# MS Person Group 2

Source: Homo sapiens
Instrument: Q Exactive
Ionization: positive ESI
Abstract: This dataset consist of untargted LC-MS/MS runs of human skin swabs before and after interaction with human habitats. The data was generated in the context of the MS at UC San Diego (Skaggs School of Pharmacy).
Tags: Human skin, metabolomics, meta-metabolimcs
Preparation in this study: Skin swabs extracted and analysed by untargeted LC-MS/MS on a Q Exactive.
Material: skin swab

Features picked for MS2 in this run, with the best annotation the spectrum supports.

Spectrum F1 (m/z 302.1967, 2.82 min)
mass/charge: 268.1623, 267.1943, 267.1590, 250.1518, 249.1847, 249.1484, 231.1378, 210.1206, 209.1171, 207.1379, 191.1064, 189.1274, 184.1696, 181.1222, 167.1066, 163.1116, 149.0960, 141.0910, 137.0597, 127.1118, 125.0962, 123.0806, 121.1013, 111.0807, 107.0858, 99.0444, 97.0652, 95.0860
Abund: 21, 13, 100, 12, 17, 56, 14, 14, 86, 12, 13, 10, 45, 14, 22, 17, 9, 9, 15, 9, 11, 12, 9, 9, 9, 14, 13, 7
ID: Fragments: 267.1590 C15H23O4+, 249.1484 C15H21O3+, 209.1171 C12H17O3+, 184.1696 C11H22NO+. Ion formula C15H28NO5+; adduct and structure open.

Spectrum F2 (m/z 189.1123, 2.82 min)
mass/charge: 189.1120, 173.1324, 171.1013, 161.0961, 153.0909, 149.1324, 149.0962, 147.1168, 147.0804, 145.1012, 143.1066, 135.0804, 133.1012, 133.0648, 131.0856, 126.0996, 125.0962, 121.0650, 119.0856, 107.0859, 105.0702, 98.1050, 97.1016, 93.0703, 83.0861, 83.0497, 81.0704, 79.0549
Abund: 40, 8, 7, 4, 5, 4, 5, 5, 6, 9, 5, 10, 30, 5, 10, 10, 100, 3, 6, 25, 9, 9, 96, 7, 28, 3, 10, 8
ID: Ion C9H17O4+, likely [M+H]+ of C9H16O4; structure open. Class: Fatty Acyls.
Ranked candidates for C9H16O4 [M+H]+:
- 0.49 Azelaic acid, O=C(O)CCCCCCCC(=O)O
- 0.03 3-ethylheptanedioic acid, CCC(CCCC(=O)O)CC(=O)O
- 0.03 3,4-dimethylheptanedioic acid, CC(CCC(=O)O)C(C)CC(=O)O
- 0.45 something else

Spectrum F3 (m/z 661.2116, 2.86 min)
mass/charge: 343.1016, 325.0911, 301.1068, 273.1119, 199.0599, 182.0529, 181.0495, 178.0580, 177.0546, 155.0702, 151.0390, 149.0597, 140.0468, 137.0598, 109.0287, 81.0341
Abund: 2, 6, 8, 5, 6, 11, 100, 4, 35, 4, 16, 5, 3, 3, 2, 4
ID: Ion formula C32H37O15+; adduct and structure open.

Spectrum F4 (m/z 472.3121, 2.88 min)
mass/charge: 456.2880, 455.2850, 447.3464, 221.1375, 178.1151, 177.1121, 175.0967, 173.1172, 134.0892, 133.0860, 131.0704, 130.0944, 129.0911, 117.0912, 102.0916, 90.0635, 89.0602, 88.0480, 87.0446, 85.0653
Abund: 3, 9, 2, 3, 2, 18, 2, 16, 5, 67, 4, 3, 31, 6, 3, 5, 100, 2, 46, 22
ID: Main product ions: 133.0860 C6H13O3+, 129.0911 C7H13O2+, 89.0602 C4H9O2+, 87.0446 C4H7O2+. Ion C21H46NO10+, likely [M+NH4]+ of C21H42O10; structure open.
Ranked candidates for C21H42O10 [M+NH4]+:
- 0.46 C=CCOCCOCCOCCOCCOCCOCCOCCOCCOCCO
- 0.54 something else

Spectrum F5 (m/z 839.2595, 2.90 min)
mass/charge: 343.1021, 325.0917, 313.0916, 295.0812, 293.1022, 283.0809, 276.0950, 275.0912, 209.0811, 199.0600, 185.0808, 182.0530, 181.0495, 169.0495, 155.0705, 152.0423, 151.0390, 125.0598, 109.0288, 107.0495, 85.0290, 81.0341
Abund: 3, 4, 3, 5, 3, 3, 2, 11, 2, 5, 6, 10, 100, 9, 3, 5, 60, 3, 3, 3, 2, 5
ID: Fragment formulas: 275.0912 C15H15O5+, 181.0495 C9H9O4+, 151.0390 C8H7O3+. Ion formula C38H47O21+; adduct and structure open.

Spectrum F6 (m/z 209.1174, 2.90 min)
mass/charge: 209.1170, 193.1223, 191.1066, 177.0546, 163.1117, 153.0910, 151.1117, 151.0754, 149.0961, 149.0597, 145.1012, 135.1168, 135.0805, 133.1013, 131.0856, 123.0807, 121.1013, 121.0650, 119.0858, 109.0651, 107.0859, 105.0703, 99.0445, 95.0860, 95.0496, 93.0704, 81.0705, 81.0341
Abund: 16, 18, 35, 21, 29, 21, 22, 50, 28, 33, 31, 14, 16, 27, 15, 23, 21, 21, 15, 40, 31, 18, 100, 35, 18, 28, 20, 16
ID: Ion formula C12H17O3+; adduct and structure open.

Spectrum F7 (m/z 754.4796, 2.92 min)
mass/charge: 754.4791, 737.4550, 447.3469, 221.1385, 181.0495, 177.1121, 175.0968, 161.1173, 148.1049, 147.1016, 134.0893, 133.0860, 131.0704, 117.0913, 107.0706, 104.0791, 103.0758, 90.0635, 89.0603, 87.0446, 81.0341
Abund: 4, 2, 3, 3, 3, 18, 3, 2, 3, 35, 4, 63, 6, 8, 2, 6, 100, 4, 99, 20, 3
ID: Assigned ions: 103.0758 C5H11O2+, 89.0603 C4H9O2+. Ion C33H72NO17+, likely [M+NH4]+ of C33H68O17; structure open. Class: Organooxygen compounds.
Ranked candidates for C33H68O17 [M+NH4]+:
- 0.48 COCCOCCOCCOCCOCCOCCOCCOCCOCCOCCOCCOCCOCCOCCOCCOCCO
- 0.52 something else

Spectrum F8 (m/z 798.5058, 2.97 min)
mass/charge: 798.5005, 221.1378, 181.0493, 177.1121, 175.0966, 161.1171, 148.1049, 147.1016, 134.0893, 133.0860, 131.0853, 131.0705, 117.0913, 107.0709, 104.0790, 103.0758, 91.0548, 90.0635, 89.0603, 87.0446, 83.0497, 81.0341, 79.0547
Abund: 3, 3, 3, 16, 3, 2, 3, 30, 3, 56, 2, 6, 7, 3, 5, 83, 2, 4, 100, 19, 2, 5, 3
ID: Fragments: 147.1016 C7H15O3+, 133.0860 C6H13O3+, 103.0758 C5H11O2+, 89.0603 C4H9O2+. Ion C35H76NO18+, likely [M+NH4]+ of C35H72O18; structure open.
Ranked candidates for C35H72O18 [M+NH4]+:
- 0.45 COCCOCCOCCOCCOCCOCCOCCOCCOCCOCCOCCOCCOCCOCCOCCOCCOCCO
- 0.04 COCCOCCOCCOCCOCC(COCCOCCOCCOCCOC)(COCCOCCOCCOCCOC)COCC(O)CO
- 0.51 something else

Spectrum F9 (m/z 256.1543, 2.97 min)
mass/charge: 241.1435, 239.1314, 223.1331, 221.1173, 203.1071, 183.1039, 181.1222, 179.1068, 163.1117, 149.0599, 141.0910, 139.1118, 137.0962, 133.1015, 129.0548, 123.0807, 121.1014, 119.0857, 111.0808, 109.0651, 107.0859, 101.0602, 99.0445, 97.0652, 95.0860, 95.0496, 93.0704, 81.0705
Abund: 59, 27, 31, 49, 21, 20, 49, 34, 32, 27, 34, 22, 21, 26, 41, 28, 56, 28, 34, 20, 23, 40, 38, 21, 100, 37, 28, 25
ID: Ion formula C13H22NO4+; adduct and structure open.

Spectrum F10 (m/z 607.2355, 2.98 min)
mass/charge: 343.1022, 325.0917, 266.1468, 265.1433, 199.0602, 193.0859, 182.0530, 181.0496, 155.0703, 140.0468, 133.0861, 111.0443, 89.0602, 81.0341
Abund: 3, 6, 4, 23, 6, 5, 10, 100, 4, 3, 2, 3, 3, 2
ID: Main product ions: 325.0917 C15H17O8+, 265.1433 C15H21O4+, 199.0602 C9H11O5+, 181.0496 C9H9O4+. Ion formula C30H39O13+; adduct and structure open.

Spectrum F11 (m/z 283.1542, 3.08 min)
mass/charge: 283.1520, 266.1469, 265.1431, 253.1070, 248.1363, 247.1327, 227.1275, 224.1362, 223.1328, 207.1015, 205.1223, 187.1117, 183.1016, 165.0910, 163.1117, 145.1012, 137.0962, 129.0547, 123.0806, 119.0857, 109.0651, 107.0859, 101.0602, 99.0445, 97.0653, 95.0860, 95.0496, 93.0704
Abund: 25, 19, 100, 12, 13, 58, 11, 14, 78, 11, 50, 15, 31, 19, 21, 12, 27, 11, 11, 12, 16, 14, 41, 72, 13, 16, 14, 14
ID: Fragments: 265.1431 C15H21O4+, 247.1327 C15H19O3+, 223.1328 C13H19O3+, 205.1223 C13H17O2+, 101.0602 C5H9O2+, 99.0445 C5H7O2+. Ion C15H23O5+, likely [M+H]+ of C15H22O5; structure open.
Ranked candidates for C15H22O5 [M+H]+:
- 0.11 artemisinin, CC1CCC2C(C)C(=O)OC3OC4(C)CCC1C32OO4
- 0.08 CC(C=CC1(O)C2(C)COC1(C)CC(O)C2)=CC(=O)O
- 0.04 CC1CCC2C3(COC4OC5(C)CCC1C42OO5)CO3
- 0.04 Merulin C, (rel)-, CC1(C)C=CC(=O)C2(C)OOC3CC12CCC3(O)CO
- 0.73 something else

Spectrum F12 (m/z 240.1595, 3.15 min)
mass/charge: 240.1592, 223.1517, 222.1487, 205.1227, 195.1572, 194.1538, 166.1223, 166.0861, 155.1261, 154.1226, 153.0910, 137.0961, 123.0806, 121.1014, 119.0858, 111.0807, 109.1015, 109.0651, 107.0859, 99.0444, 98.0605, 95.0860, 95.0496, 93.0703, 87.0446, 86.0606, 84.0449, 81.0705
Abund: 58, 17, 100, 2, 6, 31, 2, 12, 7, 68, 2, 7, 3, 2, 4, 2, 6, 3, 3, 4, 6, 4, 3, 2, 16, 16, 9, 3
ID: Peaks explained: 222.1487 C13H20NO2+, 194.1538 C12H20NO+, 154.1226 C9H16NO+, 86.0606 C4H8NO+. Ion formula C13H22NO3+; adduct and structure open.

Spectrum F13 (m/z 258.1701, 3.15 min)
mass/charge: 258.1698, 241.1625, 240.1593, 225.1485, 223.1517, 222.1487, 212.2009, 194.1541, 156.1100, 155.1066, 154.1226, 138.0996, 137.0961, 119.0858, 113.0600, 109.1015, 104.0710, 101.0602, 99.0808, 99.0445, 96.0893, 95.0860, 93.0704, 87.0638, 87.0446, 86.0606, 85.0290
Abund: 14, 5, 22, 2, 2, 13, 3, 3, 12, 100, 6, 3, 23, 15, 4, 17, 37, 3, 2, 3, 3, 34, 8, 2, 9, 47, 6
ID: Main product ions: 155.1066 C9H15O2+, 104.0710 C4H10NO2+, 86.0606 C4H8NO+. Ion C13H24NO4+, likely [M+H]+ of C13H23NO4; structure open.

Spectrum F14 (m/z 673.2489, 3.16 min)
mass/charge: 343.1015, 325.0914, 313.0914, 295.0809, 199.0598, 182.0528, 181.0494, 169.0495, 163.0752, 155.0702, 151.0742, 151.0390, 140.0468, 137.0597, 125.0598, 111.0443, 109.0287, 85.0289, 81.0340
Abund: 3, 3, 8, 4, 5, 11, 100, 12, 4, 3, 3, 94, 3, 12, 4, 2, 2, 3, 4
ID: Fragments: 181.0494 C9H9O4+, 151.0390 C8H7O3+, 137.0597 C8H9O2+. Ion formula C34H41O14+; adduct and structure open.

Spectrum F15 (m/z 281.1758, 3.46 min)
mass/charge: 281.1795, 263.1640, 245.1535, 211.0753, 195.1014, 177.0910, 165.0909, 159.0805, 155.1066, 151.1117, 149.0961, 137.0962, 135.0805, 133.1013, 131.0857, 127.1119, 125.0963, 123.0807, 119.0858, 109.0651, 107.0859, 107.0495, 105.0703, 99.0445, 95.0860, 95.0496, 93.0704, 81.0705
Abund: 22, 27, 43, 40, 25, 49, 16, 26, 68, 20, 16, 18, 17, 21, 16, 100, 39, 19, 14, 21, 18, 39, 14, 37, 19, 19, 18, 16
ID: Ion C16H25O4+, likely [M+H]+ of C16H24O4; structure open.

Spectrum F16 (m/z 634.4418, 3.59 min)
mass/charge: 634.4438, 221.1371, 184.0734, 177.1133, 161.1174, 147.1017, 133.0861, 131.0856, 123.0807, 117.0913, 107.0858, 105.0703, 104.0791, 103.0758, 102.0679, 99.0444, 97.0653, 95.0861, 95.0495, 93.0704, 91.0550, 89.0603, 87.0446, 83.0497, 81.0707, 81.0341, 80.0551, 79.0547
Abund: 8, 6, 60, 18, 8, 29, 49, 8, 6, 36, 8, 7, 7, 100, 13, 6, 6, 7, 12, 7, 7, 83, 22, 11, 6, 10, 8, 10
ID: Assigned ions: 184.0734 C5H15NO4P+, 147.1017 C7H15O3+, 117.0913 C6H13O2+, 103.0758 C5H11O2+, 95.0495 C6H7O+, 87.0446 C4H7O2+. Lipid: PC 25:1 (C33H64NO8P, [M+H]+). Sum composition; the individual chains are not resolved.

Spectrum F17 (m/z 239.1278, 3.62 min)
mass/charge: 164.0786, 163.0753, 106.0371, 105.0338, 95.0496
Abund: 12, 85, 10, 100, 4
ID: Fragments: 163.0753 C10H11O2+, 105.0338 C7H5O+. Ion C13H19O4+, likely [M+H]+ of C13H18O4; structure open.

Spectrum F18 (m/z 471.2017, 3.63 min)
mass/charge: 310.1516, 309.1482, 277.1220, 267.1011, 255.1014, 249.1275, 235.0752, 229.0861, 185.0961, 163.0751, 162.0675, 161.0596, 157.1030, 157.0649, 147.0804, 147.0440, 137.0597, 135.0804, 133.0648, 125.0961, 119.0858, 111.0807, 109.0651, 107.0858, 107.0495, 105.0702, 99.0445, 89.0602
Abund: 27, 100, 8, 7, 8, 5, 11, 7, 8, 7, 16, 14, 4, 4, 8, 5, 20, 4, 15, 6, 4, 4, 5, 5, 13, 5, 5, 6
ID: Tentative composition C26H31O8+.

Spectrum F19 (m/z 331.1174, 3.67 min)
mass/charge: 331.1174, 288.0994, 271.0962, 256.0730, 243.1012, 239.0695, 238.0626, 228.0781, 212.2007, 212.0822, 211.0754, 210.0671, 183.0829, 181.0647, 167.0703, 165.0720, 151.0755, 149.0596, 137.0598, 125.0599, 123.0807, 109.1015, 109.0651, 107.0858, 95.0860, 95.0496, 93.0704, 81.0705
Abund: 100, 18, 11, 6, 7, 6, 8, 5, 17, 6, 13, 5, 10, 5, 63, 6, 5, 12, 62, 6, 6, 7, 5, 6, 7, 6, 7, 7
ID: Ion C18H19O6+, likely [M+H]+ of C18H18O6; structure open.

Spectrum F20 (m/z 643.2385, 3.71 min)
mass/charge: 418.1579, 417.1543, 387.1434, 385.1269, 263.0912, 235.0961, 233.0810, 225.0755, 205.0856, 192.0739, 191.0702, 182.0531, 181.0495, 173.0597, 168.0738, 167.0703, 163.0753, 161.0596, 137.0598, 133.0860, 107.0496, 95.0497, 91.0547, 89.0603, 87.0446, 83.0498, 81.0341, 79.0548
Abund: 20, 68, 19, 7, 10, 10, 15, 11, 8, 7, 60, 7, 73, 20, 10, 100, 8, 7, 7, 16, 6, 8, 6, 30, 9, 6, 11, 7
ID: Ion C33H39O13+, likely [M+H]+ of C33H38O13; structure open.

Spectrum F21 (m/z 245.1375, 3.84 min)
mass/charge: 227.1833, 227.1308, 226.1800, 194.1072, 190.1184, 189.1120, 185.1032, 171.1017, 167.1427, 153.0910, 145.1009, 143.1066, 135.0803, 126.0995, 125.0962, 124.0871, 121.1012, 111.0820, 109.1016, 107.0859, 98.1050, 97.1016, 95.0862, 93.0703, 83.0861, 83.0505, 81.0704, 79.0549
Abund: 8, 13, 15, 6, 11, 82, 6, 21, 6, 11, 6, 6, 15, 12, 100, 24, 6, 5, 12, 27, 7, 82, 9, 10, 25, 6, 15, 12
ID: Unassigned.

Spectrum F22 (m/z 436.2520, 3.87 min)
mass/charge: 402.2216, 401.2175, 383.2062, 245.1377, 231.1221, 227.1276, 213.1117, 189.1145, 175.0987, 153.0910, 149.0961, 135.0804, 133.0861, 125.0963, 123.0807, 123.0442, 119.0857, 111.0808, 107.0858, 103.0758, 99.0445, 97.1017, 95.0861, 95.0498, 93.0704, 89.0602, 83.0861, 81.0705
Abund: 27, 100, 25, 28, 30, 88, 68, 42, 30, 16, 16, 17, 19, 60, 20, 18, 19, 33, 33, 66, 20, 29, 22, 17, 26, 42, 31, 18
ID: Ion formula C20H38NO9+; adduct and structure open. Class: Glycerolipids.
